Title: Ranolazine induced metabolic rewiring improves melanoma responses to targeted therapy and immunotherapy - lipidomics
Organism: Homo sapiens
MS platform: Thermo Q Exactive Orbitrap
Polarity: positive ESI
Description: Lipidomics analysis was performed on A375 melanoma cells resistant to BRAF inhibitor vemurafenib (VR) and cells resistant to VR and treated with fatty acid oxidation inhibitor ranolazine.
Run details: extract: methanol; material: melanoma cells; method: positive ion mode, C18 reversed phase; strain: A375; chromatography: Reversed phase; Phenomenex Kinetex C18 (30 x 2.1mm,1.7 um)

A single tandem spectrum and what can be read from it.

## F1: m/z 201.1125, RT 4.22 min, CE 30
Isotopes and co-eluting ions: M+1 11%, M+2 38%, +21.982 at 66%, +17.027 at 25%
58.930:381
97.065:999 C6H9O+
109.044:491
115.076:705 C6H11O2+ loss of C4H6O2
119.086:480 C9H11+ loss of CH6O4
123.081:682 C8H11O+ loss of C2H6O3
137.097:544 C9H13O+ loss of CH2O2 + H2O
197.928:520

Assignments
F1 (201.1125): Ion formula C10H17O4+; adduct and structure open. Estimated probability 0.99.
